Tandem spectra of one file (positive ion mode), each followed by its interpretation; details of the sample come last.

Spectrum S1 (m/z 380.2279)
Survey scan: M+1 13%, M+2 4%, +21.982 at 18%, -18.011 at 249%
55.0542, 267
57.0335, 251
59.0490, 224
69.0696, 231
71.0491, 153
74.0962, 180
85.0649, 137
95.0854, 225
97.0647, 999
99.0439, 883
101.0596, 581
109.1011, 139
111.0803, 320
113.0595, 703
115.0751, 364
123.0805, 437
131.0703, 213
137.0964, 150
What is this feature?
Ion formula C17H34NO8+; adduct and structure open. Estimated probability 0.97. tR 0.0 min. CE 30.
Peaks: m/z 55.0542 C4H7+; m/z 57.0335 C3H5O+; m/z 59.0490 C3H7O+; m/z 69.0696 C5H9+; m/z 71.0491 C4H7O+; m/z 85.0649 C5H9O+; m/z 95.0854 C7H11+; m/z 97.0647 C6H9O+; m/z 99.0439 C5H7O2+; m/z 101.0596 C5H9O2+; m/z 109.1011 C8H13+; m/z 111.0803 C7H11O+; m/z 113.0595 C6H9O2+; m/z 115.0751 C6H11O2+; m/z 123.0805 C8H11O+; m/z 131.0703 C6H11O3+; m/z 137.0964 C9H13O+

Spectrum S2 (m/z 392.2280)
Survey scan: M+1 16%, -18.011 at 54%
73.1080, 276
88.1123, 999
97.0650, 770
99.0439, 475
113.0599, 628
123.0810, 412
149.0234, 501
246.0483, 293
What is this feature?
Tentative composition C18H34NO8+. Estimated probability 0.69. tR 0.4 min. CE 30.
Peaks: m/z 97.0650 C6H9O+; m/z 99.0439 C5H7O2+; m/z 113.0599 C6H9O2+; m/z 123.0810 C8H11O+; m/z 149.0234 C8H5O3+

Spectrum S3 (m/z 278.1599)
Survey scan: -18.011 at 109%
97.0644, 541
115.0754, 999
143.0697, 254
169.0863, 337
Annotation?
Ion formula C12H24NO6+; adduct and structure open. Estimated probability 0.94. tR 0.6 min. CE 30.
Peaks: m/z 97.0644 C6H9O+; m/z 115.0754 C6H11O2+; m/z 143.0697 C7H11O3+; m/z 169.0863 C9H13O3+

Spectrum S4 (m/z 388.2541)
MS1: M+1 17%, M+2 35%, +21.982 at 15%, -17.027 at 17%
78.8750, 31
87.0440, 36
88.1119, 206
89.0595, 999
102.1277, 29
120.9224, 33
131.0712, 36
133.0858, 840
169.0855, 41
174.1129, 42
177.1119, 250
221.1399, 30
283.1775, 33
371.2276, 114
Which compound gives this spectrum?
Ion formula C16H38NO9+; adduct and structure open. Likely class: Organooxygen compounds. Estimated probability 1.00. tR 0.6 min. CE 30.
Peaks: m/z 89.0595 C4H9O2+; m/z 133.0858 C6H13O3+; m/z 169.0855 C9H13O3+; m/z 174.1129 C8H16NO3+; m/z 177.1119 C8H17O4+; m/z 371.2276 C16H35O9+

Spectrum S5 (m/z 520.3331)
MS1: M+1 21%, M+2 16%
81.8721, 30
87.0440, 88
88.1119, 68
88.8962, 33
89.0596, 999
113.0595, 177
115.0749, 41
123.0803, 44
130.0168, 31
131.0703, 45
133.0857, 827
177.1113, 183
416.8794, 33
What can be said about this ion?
Ion formula C22H50NO12+; adduct and structure open. Likely class: Organooxygen compounds. Estimated probability 0.98. tR 0.6 min. CE 30.
Peaks: m/z 87.0440 C4H7O2+; m/z 89.0596 C4H9O2+; m/z 113.0595 C6H9O2+; m/z 115.0749 C6H11O2+; m/z 123.0803 C8H11O+; m/z 131.0703 C6H11O3+; m/z 133.0857 C6H13O3+; m/z 177.1113 C8H17O4+

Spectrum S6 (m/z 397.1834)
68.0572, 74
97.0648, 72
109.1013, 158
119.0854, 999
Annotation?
Likely formula C18H30O8 ([M+Na]+, ion C18H30NaO8+). This ion alone may not settle the call. Estimated probability 0.90. tR 0.6 min. CE 30.
Peaks: m/z 97.0648 C6H9O+; m/z 109.1013 C8H13+; m/z 119.0854 C9H11+

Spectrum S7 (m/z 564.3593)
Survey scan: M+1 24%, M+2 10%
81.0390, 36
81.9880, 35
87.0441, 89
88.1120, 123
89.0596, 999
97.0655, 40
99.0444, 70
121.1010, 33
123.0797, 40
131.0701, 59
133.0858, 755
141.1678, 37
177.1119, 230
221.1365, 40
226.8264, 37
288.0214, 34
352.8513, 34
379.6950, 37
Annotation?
Ion formula C24H54NO13+; adduct and structure open. Likely class: Organooxygen compounds. Estimated probability 1.00. tR 0.6 min. CE 30.
Peaks: m/z 87.0441 C4H7O2+; m/z 89.0596 C4H9O2+; m/z 99.0444 C5H7O2+; m/z 131.0701 C6H11O3+; m/z 133.0858 C6H13O3+; m/z 177.1119 C8H17O4+

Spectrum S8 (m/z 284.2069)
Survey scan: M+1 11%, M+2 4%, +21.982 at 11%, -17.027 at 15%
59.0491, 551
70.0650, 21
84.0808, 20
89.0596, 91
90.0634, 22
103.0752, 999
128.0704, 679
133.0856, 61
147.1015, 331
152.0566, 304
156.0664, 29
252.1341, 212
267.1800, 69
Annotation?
Ion formula C12H30NO6+; adduct and structure open. Likely class: Organooxygen compounds. Estimated probability 1.00. tR 0.7 min. CE 30.
Peaks: m/z 59.0491 C3H7O+; m/z 89.0596 C4H9O2+; m/z 103.0752 C5H11O2+; m/z 133.0856 C6H13O3+; m/z 147.1015 C7H15O3+; m/z 267.1800 C12H27O6+

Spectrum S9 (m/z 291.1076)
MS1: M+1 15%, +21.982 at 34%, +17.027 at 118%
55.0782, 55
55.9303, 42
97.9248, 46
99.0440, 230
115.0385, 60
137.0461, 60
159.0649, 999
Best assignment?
Likely formula C12H18O8 ([M+H]+, ion C12H19O8+). Estimated probability 0.93. tR 0.7 min. CE 30.
Peaks: m/z 99.0440 C5H7O2+; m/z 115.0385 C5H7O3+; m/z 159.0649 C7H11O4+

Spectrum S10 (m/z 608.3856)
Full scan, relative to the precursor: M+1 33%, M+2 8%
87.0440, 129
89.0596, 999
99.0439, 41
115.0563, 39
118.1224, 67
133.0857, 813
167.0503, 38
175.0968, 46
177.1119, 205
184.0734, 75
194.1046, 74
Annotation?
C26H54O14, seen as [M+NH4]+; assigned to HO-PEG13-OH, OCCOCCOCCOCCOCCOCCOCCOCCOCCOCCOCCOCCOCCO. Likely class: Organooxygen compounds. Estimated probability 0.96. tR 0.7 min. CE 30.
Ranked candidates for C26H54O14 [M+NH4]+: HO-PEG13-OH, OCCOCCOCCOCCOCCOCCOCCOCCOCCOCCOCCOCCOCCO 96%; other 4%
Peaks: m/z 87.0440 C4H7O2+; m/z 89.0596 C4H9O2+ (piece *CCOCCO); m/z 99.0439 C5H7O2+; m/z 133.0857 C6H13O3+ (piece *CCOCCOCCO); m/z 175.0968 C8H15O4+; m/z 177.1119 C8H17O4+ (piece *CCOCCOCCOCCO)

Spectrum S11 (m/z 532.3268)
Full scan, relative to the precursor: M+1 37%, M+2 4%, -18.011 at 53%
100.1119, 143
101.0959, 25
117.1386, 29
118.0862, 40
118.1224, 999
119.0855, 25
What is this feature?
Tentative composition C30H46NO7+. This ion alone may not settle the call. Estimated probability 0.66. tR 0.7 min. CE 30.
Peaks: m/z 100.1119 C6H14N+; m/z 118.0862 C5H12NO2+; m/z 118.1224 C6H16NO+

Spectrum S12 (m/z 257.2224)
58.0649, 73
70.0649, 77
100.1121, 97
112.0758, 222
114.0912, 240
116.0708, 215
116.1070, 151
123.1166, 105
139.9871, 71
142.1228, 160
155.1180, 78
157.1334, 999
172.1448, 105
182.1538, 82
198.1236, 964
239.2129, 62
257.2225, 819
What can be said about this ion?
Ion formula C14H29N2O2+; adduct and structure open. Estimated probability 0.91. tR 0.7 min. CE 30.
Peaks: m/z 58.0649 C3H8N+; m/z 70.0649 C4H8N+; m/z 100.1121 C6H14N+; m/z 112.0758 C6H10NO+; m/z 114.0912 C6H12NO+; m/z 116.0708 C5H10NO2+; m/z 116.1070 C6H14NO+; m/z 123.1166 C9H15+; m/z 142.1228 C8H16NO+; m/z 155.1180 C8H15N2O+; m/z 157.1334 C8H17N2O+; m/z 182.1538 C11H20NO+; m/z 257.2225 precursor

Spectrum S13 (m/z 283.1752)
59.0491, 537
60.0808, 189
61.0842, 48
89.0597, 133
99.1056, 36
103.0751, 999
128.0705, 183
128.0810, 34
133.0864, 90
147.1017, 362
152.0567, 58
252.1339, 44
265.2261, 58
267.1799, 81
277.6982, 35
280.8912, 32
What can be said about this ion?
Likely formula C12H26O7 ([M+H]+, ion C12H27O7+). Likely class: Organooxygen compounds. Estimated probability 0.98. tR 0.8 min. CE 30.
Ranked candidates for C12H26O7 [M+H]+: COCCOCCOCCOCCOCCOCO 34%; COCCOCCOCCOCCOCC(O)CO 8%; other 58%
Peaks: m/z 59.0491 C3H7O+; m/z 89.0597 C4H9O2+; m/z 103.0751 C5H11O2+; m/z 133.0864 C6H13O3+; m/z 147.1017 C7H15O3+

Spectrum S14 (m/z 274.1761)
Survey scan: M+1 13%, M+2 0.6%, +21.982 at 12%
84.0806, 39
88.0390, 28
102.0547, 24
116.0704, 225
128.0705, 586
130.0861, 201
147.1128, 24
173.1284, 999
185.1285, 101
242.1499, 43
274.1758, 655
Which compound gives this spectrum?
Tentative composition C12H24N3O4+. Estimated probability 0.80. tR 0.8 min. CE 30.
Peaks: m/z 116.0704 C5H10NO2+; m/z 128.0705 C6H10NO2+; m/z 130.0861 C6H12NO2+; m/z 173.1284 C8H17N2O2+; m/z 185.1285 C9H17N2O2+; m/z 242.1499 C11H20N3O3+; m/z 274.1758 precursor

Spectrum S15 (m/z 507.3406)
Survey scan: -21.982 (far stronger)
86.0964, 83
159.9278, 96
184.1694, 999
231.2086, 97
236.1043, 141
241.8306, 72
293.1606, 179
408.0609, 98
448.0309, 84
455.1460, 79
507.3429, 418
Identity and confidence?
Likely formula C26H48N2O6 ([M+Na]+, ion C26H48N2NaO6+). This ion alone may not settle the call. Estimated probability 0.92. tR 0.8 min. CE 30.
Peaks: m/z 86.0964 C5H12N+; m/z 184.1694 C11H22NO+; m/z 507.3429 precursor

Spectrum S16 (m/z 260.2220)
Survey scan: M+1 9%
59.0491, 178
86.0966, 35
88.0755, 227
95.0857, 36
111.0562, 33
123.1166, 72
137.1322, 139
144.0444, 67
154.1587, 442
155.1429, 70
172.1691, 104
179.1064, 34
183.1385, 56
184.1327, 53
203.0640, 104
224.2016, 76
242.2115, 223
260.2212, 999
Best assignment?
Likely formula C14H29NO3 ([M+H]+, ion C14H30NO3+). Estimated probability 0.75. tR 0.8 min. CE 30.
Peaks: m/z 59.0491 C3H7O+; m/z 86.0966 C5H12N+; m/z 88.0755 C4H10NO+; m/z 95.0857 C7H11+; m/z 123.1166 C9H15+; m/z 137.1322 C10H17+; m/z 154.1587 C10H20N+; m/z 155.1429 C10H19O+; m/z 172.1691 C10H22NO+; m/z 183.1385 C11H19O2+; m/z 242.2115 C14H28NO2+; m/z 260.2212 precursor

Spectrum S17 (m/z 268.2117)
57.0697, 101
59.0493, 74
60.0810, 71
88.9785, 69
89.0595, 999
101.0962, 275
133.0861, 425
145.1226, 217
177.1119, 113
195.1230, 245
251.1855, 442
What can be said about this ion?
C12H26O5, seen as [M+NH4]+; assigned to Tetraethyleneglycol monobutyl ether, CCCCOCCOCCOCCOCCO. Likely class: Organooxygen compounds. Estimated probability 0.90. tR 0.8 min. CE 30.
Ranked candidates for C12H26O5 [M+NH4]+: Tetraethyleneglycol monobutyl ether, CCCCOCCOCCOCCOCCO 90%; other 10%
Peaks: m/z 57.0697 C4H9+ (piece *CCCC); m/z 59.0493 C3H7O+; m/z 89.0595 C4H9O2+ (piece *CCOCCO); m/z 101.0962 C6H13O+ (piece *CCOCCCC); m/z 133.0861 C6H13O3+ (piece *CCOCCOCCO); m/z 145.1226 C8H17O2+ (piece *CCOCCOCCCC); m/z 195.1230 C8H19O5+ (piece *OCCOCCOCCOCCO); m/z 251.1855 C12H27O5+

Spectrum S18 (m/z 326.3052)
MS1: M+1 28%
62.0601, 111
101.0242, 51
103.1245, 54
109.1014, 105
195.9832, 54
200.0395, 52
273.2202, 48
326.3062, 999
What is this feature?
Fragments are those of a N-acylethanolamine. Mass fits NAE 18:1, C20H39NO2, as [M+H]+. Double-bond position and branching are not determined. tR 0.8 min. CE 30.
Peaks: m/z 62.0601 C2H8NO+; m/z 109.1014 C8H13+; m/z 326.3062 precursor

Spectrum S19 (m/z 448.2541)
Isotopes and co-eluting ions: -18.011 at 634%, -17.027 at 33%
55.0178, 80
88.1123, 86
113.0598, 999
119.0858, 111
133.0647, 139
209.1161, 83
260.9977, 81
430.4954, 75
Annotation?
Ion formula C21H38NO9+; adduct and structure open. This ion alone may not settle the call. Estimated probability 0.92. tR 0.8 min. CE 30.
Peaks: m/z 55.0178 C3H3O+; m/z 88.1123 C5H14N+; m/z 113.0598 C6H9O2+; m/z 119.0858 C9H11+; m/z 133.0647 C9H9O+; m/z 209.1161 C12H17O3+

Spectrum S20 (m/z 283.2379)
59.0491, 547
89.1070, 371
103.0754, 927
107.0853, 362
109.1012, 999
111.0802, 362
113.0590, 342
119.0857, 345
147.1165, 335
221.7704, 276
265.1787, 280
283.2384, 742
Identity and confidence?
Ion formula C16H31N2O2+; adduct and structure open. This ion alone may not settle the call. Estimated probability 0.92. tR 0.8 min. CE 30.
Peaks: m/z 59.0491 C3H7O+; m/z 89.1070 C4H13N2+; m/z 103.0754 C5H11O2+; m/z 107.0853 C8H11+; m/z 109.1012 C8H13+; m/z 111.0802 C7H11O+; m/z 113.0590 C6H9O2+; m/z 119.0857 C9H11+; m/z 147.1165 C11H15+; m/z 283.2384 precursor

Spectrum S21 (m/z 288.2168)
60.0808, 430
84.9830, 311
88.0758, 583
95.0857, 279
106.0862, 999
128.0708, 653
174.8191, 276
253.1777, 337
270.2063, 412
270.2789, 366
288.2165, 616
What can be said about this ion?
Ion formula C15H30NO4+; adduct and structure open. Estimated probability 0.97. tR 0.9 min. CE 30.
Peaks: m/z 60.0808 C3H10N+; m/z 88.0758 C4H10NO+; m/z 95.0857 C7H11+; m/z 106.0862 C4H12NO2+; m/z 128.0708 C6H10NO2+; m/z 270.2063 C15H28NO3+; m/z 288.2165 precursor

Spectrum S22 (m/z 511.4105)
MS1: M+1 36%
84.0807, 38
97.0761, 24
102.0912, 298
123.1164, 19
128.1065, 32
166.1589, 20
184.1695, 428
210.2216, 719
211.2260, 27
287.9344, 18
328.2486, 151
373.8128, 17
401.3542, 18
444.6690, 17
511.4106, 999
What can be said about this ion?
Level 4: C29H55N2O5+. tR 0.9 min. CE 30.
Peaks: m/z 84.0807 C5H10N+; m/z 102.0912 C5H12NO+; m/z 128.1065 C7H14NO+; m/z 184.1695 C11H22NO+; m/z 210.2216 C14H28N+; m/z 328.2486 C18H34NO4+; m/z 511.4106 precursor

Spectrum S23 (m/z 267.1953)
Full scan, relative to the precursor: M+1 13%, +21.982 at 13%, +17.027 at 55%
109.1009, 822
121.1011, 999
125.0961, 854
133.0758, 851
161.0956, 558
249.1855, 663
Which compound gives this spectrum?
Ion formula C16H27O3+; adduct and structure open. Estimated probability 0.98. tR 0.9 min. CE 30.
Ranked candidates for C16H26O3 [M+H]+: COC(=O)C=C(C)CCC=C(C)CCC1OC1(C)C 43%; oct-7-enoyl oct-7-enoate, C=CCCCCCC(=O)OC(=O)CCCCCC=C 4%; other 53%
Peaks: m/z 109.1009 C8H13+; m/z 121.1011 C9H13+; m/z 125.0961 C8H13O+; m/z 249.1855 C16H25O2+

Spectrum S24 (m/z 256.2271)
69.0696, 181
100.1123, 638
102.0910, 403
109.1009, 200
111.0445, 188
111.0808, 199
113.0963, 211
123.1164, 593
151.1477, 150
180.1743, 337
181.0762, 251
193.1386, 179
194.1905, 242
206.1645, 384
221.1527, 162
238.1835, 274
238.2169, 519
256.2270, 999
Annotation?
Ion formula C15H30NO2+; adduct and structure open. Estimated probability 0.99. tR 0.9 min. CE 30.
Peaks: m/z 69.0696 C5H9+; m/z 109.1009 C8H13+; m/z 111.0445 C6H7O2+; m/z 111.0808 C7H11O+; m/z 113.0963 C7H13O+; m/z 123.1164 C9H15+; m/z 151.1477 C11H19+; m/z 180.1743 C12H22N+; m/z 194.1905 C13H24N+; m/z 238.2169 C15H28NO+; m/z 256.2270 precursor

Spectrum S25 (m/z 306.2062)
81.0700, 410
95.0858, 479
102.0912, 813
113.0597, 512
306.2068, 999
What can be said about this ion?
Ion formula C18H28NO3+; adduct and structure open. Estimated probability 0.98. tR 0.9 min. CE 30.
Peaks: m/z 81.0700 C6H9+; m/z 95.0858 C7H11+; m/z 102.0912 C5H12NO+; m/z 113.0597 C6H9O2+; m/z 306.2068 precursor

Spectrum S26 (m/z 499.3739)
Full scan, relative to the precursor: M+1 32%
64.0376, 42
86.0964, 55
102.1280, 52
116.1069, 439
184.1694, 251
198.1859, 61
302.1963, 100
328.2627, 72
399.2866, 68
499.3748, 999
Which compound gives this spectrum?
Likely formula C27H50N2O6 ([M+H]+, ion C27H51N2O6+). Estimated probability 0.91. tR 0.9 min. CE 30.
Peaks: m/z 86.0964 C5H12N+; m/z 102.1280 C6H16N+; m/z 116.1069 C6H14NO+; m/z 184.1694 C11H22NO+; m/z 302.1963 C15H28NO5+; m/z 499.3748 precursor

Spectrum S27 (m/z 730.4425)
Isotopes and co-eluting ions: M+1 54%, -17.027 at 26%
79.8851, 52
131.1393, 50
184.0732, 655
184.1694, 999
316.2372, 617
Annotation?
The ion is best explained as C41H65NO8P+. tR 1.0 min. CE 30.
Peaks: m/z 184.0732 C5H15NO4P+; m/z 184.1694 C11H22NO+

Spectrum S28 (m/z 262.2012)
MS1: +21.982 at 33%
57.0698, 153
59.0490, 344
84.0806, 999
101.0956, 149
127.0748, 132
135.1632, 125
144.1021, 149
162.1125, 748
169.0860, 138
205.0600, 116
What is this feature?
Tentative composition C13H28NO4+. Estimated probability 0.81. tR 1.0 min. CE 30.
Peaks: m/z 57.0698 C4H9+; m/z 59.0490 C3H7O+; m/z 84.0806 C5H10N+; m/z 101.0956 C6H13O+; m/z 127.0748 C7H11O2+; m/z 144.1021 C7H14NO2+; m/z 162.1125 C7H16NO3+

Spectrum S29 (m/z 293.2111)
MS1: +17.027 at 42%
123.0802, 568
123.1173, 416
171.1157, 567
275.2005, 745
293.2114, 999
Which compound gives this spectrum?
Ion formula C18H29O3+; adduct and structure open. Estimated probability 0.96. tR 1.0 min. CE 30.
Peaks: m/z 123.0802 C8H11O+; m/z 123.1173 C9H15+; m/z 275.2005 C18H27O2+; m/z 293.2114 precursor

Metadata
Sample origin: Caenorhabditis elegans
MS platform: Thermo Orbitrap ID-X Tribrid
Study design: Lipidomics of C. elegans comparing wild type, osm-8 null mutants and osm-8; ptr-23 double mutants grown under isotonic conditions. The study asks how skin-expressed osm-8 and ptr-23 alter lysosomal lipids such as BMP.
Material: whole worms (day 1 adults)
Method: positive mode lipidomics, C18
Medium: NGM plates with OP50, 51 mM NaCl
Time: day 1 adult
Genotype: wild type
Study: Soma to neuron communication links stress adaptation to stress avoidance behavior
